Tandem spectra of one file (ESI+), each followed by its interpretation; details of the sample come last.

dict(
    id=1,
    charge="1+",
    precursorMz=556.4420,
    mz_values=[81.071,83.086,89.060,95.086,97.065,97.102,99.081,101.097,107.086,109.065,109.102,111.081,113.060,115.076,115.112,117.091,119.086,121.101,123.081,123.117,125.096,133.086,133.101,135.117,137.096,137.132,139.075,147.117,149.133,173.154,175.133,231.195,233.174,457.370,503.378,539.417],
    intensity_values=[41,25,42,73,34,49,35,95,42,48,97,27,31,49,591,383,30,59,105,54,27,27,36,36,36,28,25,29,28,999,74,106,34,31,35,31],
    label=["C6H9+","","C4H9O2+","C7H11+","","C7H13+","","C6H13O+","C8H11+","C7H9O+","C8H13+","","","C6H11O2+","C7H15O+","C6H13O2+","","","","C9H15+","","","","","","","","","","C10H21O2+","C9H19O3+","C13H27O3+","","","",""]
)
Likely formula C28H58O9 ([M+NH4]+, ion C28H62NO9+). Confidence 0.94. Retention time: 10.6 min.

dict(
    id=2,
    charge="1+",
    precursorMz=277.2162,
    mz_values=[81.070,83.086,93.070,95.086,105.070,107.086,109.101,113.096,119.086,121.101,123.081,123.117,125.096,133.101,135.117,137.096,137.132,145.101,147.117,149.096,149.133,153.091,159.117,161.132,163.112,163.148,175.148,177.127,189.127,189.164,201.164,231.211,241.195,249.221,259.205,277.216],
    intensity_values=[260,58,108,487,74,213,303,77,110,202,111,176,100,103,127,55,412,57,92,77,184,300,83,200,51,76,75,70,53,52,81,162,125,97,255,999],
    label=["C6H9+","C6H11+","C7H9+","C7H11+","C8H9+","C8H11+","C8H13+","C7H13O+","C9H11+","","","C9H15+","C8H13O+","C10H13+","C10H15+","C9H13O+","C10H17+","C11H13+","C11H15+","C10H13O+","C11H17+","C9H13O2+","C12H15+","C12H17+","C11H15O+","C12H19+","C13H19+","C12H17O+","C13H17O+ (loss of C5H12O)","C14H21+ (loss of C4H8O2)","C15H21+ (loss of C3H8O2)","C17H27+ (loss of CH2O2)","C18H25+ (loss of 2 H2O)","C17H29O+ (loss of CO)","C18H27O+ (loss of H2O)","C18H29O2+ precursor"]
)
Composition C18H29O2+; not identified further. Confidence 0.99. Retention time: 10.6 min.

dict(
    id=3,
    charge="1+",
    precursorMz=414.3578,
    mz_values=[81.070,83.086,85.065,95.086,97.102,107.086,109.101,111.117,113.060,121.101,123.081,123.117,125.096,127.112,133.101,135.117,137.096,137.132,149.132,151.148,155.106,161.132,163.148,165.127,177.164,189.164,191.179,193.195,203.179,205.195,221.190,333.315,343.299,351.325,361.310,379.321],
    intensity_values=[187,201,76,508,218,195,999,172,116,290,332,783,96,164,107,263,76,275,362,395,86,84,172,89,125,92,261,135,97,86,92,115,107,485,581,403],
    label=["C6H9+","C6H11+","C5H9O+","C7H11+","C7H13+","C8H11+","C8H13+","C8H15+","C6H9O2+","","","C9H15+","C8H13O+","C8H15O+","C10H13+","C10H15+","C9H13O+","C10H17+","C11H17+","C11H19+","C9H15O2+","C12H17+","C12H19+","C11H17O+","C13H21+","C14H21+","C14H23+","C14H25+","C15H23+","C15H25+","C15H25O+","C23H41O+ (loss of CH7NO3)","","","C24H41O2+ (loss of 2 H2O + NH3)","C24H43O3+ (loss of H2O + NH3)"]
)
Likely formula C24H44O4 ([M+NH4]+, ion C24H48NO4+). Confidence 0.99. Retention time: 10.6 min.

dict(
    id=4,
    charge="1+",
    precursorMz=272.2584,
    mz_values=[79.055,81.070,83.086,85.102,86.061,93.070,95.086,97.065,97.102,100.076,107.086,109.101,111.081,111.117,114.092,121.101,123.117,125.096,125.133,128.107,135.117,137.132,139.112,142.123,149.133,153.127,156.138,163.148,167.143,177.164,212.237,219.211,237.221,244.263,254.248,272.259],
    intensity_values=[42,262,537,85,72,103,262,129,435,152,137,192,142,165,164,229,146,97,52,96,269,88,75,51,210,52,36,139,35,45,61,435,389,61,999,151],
    label=["C6H7+","C6H9+","C6H11+","C6H13+","","C7H9+","C7H11+","C6H9O+","C7H13+","C5H10NO+","C8H11+","C8H13+","C7H11O+","C8H15+","C6H12NO+","","C9H15+","C8H13O+","C9H17+","C7H14NO+","C10H15+","C10H17+","C9H15O+","C8H16NO+","C11H17+","","C9H18NO+","","","C13H21+ (loss of C3H13NO2)","","C16H27+ (loss of 2 H2O + NH3)","C16H29O+ (loss of H2O + NH3)","","C16H32NO+ (loss of H2O)","C16H34NO2+ precursor"]
)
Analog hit: 16-hydroxypalmitic acid | O=C(O)CCCCCCCCCCCCCCCO | [M+H]+ | delta -0.9840 | +HN -O. (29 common, 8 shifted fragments) Likely C16H33NO2, observed as [M+H]+. Reads as O replaced by NH (such as acid to amide). Treat the relationship as a lead only. Retention time: 10.6 min.

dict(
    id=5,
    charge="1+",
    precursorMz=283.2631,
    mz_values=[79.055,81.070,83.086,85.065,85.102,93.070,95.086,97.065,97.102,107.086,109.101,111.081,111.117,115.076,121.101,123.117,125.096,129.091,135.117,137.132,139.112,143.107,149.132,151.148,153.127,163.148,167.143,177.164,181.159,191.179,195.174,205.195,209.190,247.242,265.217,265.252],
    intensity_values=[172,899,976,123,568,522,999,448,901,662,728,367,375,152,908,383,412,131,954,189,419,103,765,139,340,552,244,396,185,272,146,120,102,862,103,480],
    label=["C6H7+","C6H9+","C6H11+","C5H9O+","C6H13+","C7H9+","C7H11+","C6H9O+","C7H13+","C8H11+","C8H13+","C7H11O+","C8H15+","C6H11O2+","","C9H15+","C8H13O+","C7H13O2+","C10H15+","C10H17+","C9H15O+","C8H15O2+","C11H17+","C11H19+","C10H17O+","","C11H19O+","","C12H21O+","","C13H23O+ (loss of C5H12O)","C15H25+ (loss of C3H10O2)","C14H25O+ (loss of C4H10O)","C18H31+ (loss of 2 H2O)","","C18H33O+ (loss of H2O)"]
)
Composition C18H35O2+; not identified further. Confidence 1.00. Retention time: 10.6 min.

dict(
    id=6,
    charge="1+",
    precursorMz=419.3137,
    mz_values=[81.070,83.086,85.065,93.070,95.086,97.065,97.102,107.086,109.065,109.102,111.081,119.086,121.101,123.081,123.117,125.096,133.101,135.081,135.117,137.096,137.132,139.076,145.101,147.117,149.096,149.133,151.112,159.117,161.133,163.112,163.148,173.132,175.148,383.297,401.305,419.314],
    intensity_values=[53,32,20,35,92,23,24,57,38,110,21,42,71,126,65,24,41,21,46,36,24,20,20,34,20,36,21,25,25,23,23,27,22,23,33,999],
    label=["C6H9+","C6H11+","C5H9O+","C7H9+","C7H11+","C6H9O+","C7H13+","C8H11+","C7H9O+","C8H13+","C7H11O+","C9H11+","","","C9H15+","C8H13O+","C10H13+","C9H11O+","C10H15+","C9H13O+","C10H17+","C8H11O2+","C11H13+","C11H15+","C10H13O+","C11H17+","C10H15O+","C12H15+","C12H17+","C11H15O+","C12H19+","C13H17+","C13H19+","","","C24H44NaO4+ precursor"]
)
Likely formula C24H44O4 ([M+Na]+, ion C24H44NaO4+). Another ion of the same compound would help confirm this. Confidence 0.92. Retention time: 10.6 min.

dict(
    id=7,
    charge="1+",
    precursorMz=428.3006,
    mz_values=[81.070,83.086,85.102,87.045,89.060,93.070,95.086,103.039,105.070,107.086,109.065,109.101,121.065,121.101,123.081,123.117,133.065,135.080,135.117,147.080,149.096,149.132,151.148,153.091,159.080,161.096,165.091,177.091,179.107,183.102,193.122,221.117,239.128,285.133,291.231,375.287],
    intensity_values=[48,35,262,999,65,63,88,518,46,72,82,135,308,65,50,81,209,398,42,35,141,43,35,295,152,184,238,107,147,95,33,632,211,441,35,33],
    label=["C6H9+","","C6H13+","C4H7O2+","","C7H9+","C7H11+","C4H7O3+","C8H9+","C8H11+","C7H9O+","C8H13+","C8H9O+","","","C9H15+","C9H9O+","C9H11O+","C10H15+","","C10H13O+","C11H17+","","C9H13O2+","C11H11O+","C11H13O+","C10H13O2+","C11H13O2+","C11H15O2+","C10H15O3+","","C13H17O3+","C13H19O4+","C14H21O6+","",""]
)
Composition C23H42NO6+; not identified further. Confidence 0.98. Retention time: 10.7 min.

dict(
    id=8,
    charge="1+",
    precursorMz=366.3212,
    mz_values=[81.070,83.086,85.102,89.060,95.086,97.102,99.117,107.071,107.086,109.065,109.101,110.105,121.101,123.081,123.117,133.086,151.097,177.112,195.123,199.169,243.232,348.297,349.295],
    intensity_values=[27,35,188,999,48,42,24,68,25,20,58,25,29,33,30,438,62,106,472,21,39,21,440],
    label=["","","C6H13+","","C7H11+","C7H13+","","C4H11O3+","","","C8H13+","","","","","","C6H15O4+","","C8H19O5+","","","","C19H41O5+ (loss of NH3)"]
)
Likely formula C19H40O5 ([M+NH4]+, ion C19H44NO5+). Confidence 0.96. Retention time: 10.7 min.
Ranked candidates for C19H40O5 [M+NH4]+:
  2-[2-[2-(2-undecoxyethoxy)ethoxy]ethoxy]ethanol, CCCCCCCCCCCOCCOCCOCCOCCO, p=0.50
  2-[2-[2-[2-(9-methyldecoxy)ethoxy]ethoxy]ethoxy]ethanol, CC(C)CCCCCCCCOCCOCCOCCOCCO, p=0.04
  other, p=0.46

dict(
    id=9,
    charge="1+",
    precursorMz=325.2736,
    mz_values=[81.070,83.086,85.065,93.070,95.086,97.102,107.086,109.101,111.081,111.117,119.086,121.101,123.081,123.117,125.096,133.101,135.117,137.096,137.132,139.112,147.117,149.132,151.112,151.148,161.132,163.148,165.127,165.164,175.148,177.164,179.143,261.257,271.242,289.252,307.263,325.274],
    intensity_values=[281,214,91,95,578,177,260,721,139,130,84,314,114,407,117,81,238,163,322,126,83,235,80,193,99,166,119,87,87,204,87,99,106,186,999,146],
    label=["C6H9+","C6H11+","","C7H9+","C7H11+","C7H13+","C8H11+","C8H13+","C7H11O+","C8H15+","C9H11+","","","C9H15+","C8H13O+","C10H13+","C10H15+","C9H13O+","C10H17+","C9H15O+","C11H15+","C11H17+","C10H15O+","C11H19+","C12H17+","C12H19+","C11H17O+","C12H21+","C13H19+","","C12H19O+","","","","C20H35O2+ (loss of H2O)","C20H37O3+ precursor"]
)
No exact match. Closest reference: FA 18:2 ([M+H]+ 281.2475), shifted by +44.0262 (+C2H4O). (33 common, 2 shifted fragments) Likely C20H36O3, observed as [M+H]+. The link is tentative. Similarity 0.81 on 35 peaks. Retention time: 10.7 min.

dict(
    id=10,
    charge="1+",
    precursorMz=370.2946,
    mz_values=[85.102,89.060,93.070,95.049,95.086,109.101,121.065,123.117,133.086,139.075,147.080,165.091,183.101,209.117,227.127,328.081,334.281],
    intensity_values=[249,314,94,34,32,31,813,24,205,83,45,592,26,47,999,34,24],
    label=["C6H13+","","C7H9+","","","","C8H9O+","","","C8H11O2+","C10H11O+","C10H13O2+","","","C12H19O4+","",""]
)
Likely formula C21H36O4 ([M+NH4]+, ion C21H40NO4+). Confidence 0.99. Retention time: 10.7 min.
Ranked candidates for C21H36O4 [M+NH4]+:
  CCCCCCC(C)(C)c1ccc(OCCOCCOCCO)cc1, p=0.29
  other, p=0.71

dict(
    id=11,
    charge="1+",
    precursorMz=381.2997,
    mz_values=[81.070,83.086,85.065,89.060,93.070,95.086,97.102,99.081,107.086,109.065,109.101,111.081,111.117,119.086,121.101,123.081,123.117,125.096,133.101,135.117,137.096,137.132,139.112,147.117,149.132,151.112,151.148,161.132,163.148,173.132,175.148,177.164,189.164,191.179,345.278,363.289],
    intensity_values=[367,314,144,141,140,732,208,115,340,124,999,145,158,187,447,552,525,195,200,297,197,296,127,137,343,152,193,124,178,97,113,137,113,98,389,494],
    label=["C6H9+","C6H11+","C5H9O+","","C7H9+","C7H11+","C7H13+","C6H11O+","C8H11+","C7H9O+","C8H13+","C7H11O+","C8H15+","C9H11+","","","C9H15+","C8H13O+","C10H13+","C10H15+","C9H13O+","C10H17+","C9H15O+","C11H15+","C11H17+","C10H15O+","C11H19+","C12H17+","C12H19+","C13H17+","C13H19+","C13H21+","C14H21+","C14H23+","",""]
)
Composition C23H41O4+; not identified further. Confidence 1.00. Retention time: 10.7 min.

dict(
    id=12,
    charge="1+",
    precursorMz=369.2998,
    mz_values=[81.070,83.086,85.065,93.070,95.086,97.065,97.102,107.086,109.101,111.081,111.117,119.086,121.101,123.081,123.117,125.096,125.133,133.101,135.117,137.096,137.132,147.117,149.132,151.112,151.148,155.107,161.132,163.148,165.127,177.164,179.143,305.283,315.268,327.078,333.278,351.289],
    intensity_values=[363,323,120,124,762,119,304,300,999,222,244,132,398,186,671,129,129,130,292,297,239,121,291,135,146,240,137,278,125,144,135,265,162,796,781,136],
    label=["C6H9+","C6H11+","C5H9O+","C7H9+","C7H11+","C6H9O+","C7H13+","C8H11+","C8H13+","C7H11O+","C8H15+","C9H11+","","","C9H15+","C8H13O+","C9H17+","C10H13+","C10H15+","C9H13O+","C10H17+","C11H15+","C11H17+","C10H15O+","C11H19+","C9H15O2+","C12H17+","C12H19+","C11H17O+","C13H21+","C12H19O+","","C22H35O+ (loss of 3 H2O)","","",""]
)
Composition C22H41O4+; not identified further. Confidence 1.00. Retention time: 10.7 min.

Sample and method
Study organism: Bacillariophyta
Mass spectrometer: Q Exactive
Preparation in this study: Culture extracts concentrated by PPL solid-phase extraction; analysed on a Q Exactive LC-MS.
Extract: PPL solid-phase extraction
Study: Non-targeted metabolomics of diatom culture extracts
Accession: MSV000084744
